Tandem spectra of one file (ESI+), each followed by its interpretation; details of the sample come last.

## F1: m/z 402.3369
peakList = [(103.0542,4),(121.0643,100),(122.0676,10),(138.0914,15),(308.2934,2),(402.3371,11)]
Likely formula C26H43NO2 ([M+H]+, ion C26H44NO2+). Class: Phenols. Eluted at 8.9 min.
Assigned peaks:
- 402.3371 = precursor
- 138.0914 = C8H12NO+
- 121.0643 = C8H9O+

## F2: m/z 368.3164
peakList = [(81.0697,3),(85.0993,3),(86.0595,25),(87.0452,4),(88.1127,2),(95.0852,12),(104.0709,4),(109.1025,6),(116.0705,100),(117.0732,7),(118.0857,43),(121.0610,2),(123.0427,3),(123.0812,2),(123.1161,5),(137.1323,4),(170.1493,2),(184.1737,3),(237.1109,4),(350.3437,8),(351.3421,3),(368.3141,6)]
Likely formula C22H41NO3 ([M+H]+, ion C22H42NO3+). Class: Carboxylic acids and derivatives. Eluted at 8.9 min.
Assigned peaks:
- 368.3141 = precursor
- 137.1323 = C10H17+
- 123.1161 = C9H15+
- 118.0857 = C5H12NO2+
- 116.0705 = C5H10NO2+
- 104.0709 = C4H10NO2+
- 95.0852 = C7H11+
- 86.0595 = C4H8NO+

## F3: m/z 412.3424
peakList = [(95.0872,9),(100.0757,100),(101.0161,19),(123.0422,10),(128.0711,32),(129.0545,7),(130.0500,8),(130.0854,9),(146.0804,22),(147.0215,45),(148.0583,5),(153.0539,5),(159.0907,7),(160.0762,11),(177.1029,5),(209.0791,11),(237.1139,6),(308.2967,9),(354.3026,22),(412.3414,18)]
The ion is C24H46NO4+. Class: Carboxylic acids and derivatives. Eluted at 8.9 min.
Assigned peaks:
- 412.3414 = precursor
- 160.0762 = C10H10NO+
- 153.0539 = C8H9O3+
- 146.0804 = C6H12NO3+
- 130.0854 = C6H12NO2+
- 130.0500 = C5H8NO3+
- 129.0545 = C6H9O3+
- 128.0711 = C6H10NO2+
- 100.0757 = C5H10NO+

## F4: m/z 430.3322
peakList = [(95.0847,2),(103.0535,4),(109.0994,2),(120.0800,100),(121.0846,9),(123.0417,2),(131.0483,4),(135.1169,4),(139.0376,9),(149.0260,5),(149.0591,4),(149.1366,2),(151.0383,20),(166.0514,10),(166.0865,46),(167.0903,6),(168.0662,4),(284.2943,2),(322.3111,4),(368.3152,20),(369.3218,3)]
Likely formula C27H43NO3 ([M+H]+, ion C27H44NO3+). Class: Carboxylic acids and derivatives. Eluted at 8.9 min.
Assigned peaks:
- 166.0865 = C9H12NO2+
- 151.0383 = C8H7O3+
- 149.0591 = C9H9O2+
- 139.0376 = C7H7O3+
- 135.1169 = C10H15+
- 120.0800 = C8H10N+

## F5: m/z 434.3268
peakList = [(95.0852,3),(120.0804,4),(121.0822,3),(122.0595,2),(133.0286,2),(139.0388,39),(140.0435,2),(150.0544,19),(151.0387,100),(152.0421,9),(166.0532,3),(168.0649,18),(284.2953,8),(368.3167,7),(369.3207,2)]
The ion is C26H44NO4+. Eluted at 9.0 min.
Assigned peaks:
- 168.0649 = C8H10NO3+
- 151.0387 = C8H7O3+
- 150.0544 = C8H8NO2+
- 139.0388 = C7H7O3+
- 120.0804 = C8H10N+

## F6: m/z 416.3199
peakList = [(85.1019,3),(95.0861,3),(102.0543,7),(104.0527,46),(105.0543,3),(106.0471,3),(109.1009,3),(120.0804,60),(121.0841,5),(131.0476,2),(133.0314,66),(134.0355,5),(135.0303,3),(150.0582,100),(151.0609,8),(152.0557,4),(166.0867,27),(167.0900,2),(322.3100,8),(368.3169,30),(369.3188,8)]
The ion is C23H46NO3S+. Class: Carboxylic acids and derivatives. Eluted at 9.0 min.
Assigned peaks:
- 322.3100 = C21H40NO+ (loss of C2H6O2S)
- 166.0867 = C9H12NO2+
- 150.0582 = C5H12NO2S+
- 133.0314 = C5H9O2S+
- 120.0804 = C8H10N+
- 104.0527 = C4H10NS+
- 102.0543 = C4H8NO2+

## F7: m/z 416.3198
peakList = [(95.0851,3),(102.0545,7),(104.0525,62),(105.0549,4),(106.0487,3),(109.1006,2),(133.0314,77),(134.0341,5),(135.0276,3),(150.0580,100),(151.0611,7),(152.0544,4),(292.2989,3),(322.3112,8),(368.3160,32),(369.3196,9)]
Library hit: CCCCCCCCCCCCCCCCCC(=O)NC(CCSC)C(=O)O; C23H45NO3S; [M+H]+. Chain isomers are possible. Eluted at 9.1 min.
Assigned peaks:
- 368.3160 = C22H42NO3+ (loss of CH4S)
- 292.2989 = C20H38N+ (loss of C3H8O3S)
- 150.0580 = C5H12NO2S+
- 133.0314 = C5H9O2S+
- 109.1006 = C8H13+
- 106.0487 = C3H8NO3+
- 104.0525 = C4H10NS+
- 102.0545 = C4H8NO2+
- 95.0851 = C7H11+

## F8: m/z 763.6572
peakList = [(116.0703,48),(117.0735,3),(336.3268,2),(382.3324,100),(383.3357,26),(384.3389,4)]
The ion is C46H87N2O6+. Class: Carboxylic acids and derivatives. Eluted at 9.1 min.
Assigned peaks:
- 382.3324 = C26H42N2+•
- 116.0703 = C5H10NO2+

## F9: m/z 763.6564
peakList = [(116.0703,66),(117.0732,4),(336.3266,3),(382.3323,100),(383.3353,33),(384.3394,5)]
The ion is C46H87N2O6+. Class: Carboxylic acids and derivatives. Eluted at 9.1 min.
Assigned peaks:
- 382.3323 = C26H42N2+•
- 116.0703 = C5H10NO2+

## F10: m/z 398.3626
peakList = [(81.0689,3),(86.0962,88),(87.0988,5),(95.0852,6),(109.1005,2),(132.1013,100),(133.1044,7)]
Level 2: C24H47NO3 | [M+H]+ | CCCCCCCCCCCCCCCCCC(=O)NC(CC(C)C)C(=O)O The spectrum does not place double bonds or branches. Eluted at 9.3 min.
Assigned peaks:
- 132.1013 = C6H14NO2+
- 109.1005 = C8H13+
- 95.0852 = C7H11+
- 86.0962 = C5H12N+
- 81.0689 = C6H9+

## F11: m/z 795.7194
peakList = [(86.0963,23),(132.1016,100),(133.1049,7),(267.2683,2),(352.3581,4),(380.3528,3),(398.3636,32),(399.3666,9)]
The ion is C48H95N2O6+. Eluted at 9.3 min.
Assigned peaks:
- 398.3636 = C27H46N2+•
- 132.1016 = C6H14NO2+
- 86.0963 = C5H12N+
Candidates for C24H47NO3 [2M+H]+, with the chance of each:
- 4-methyl-2-(octadecanoylamino)pentanoic acid, CCCCCCCCCCCCCCCCCC(=O)NC(CC(C)C)C(=O)O, p=0.30
- 2-(octadecanoylamino)hexanoic acid, CCCCCCCCCCCCCCCCCC(=O)NC(CCCC)C(=O)O, p=0.08
- other, p=0.62

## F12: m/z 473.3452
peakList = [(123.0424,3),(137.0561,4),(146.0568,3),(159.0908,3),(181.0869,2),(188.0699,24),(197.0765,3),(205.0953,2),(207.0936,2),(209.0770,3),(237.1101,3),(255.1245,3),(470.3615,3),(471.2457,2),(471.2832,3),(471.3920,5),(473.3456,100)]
No confident match or formula. Eluted at 9.9 min.

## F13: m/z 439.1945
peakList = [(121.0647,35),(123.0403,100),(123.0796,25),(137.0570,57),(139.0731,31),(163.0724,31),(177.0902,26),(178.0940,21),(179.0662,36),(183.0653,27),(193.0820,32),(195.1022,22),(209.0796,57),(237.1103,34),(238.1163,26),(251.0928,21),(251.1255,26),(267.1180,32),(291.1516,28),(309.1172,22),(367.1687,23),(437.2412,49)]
No confident match or formula. Eluted at 9.9 min.

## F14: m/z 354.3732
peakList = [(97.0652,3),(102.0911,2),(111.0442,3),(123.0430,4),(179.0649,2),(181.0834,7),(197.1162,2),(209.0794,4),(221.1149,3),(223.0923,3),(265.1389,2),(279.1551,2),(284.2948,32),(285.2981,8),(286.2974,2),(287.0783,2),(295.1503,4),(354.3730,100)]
Likely formula C23H47NO ([M+H]+, ion C23H48NO+). Eluted at 10.0 min.
Assigned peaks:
- 354.3730 = precursor
- 284.2948 = C18H38NO+ (loss of C5H10)
- 102.0911 = C5H12NO+
- 97.0652 = C6H9O+

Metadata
MS platform: maXis
Method: LC-MS/MS positive mode, maXis Q-ToF
Material: synthetic N-acyl amide mixture from C18:0 fatty acid
Run type: standard
Project: Synthetic mixtures of acyl amides
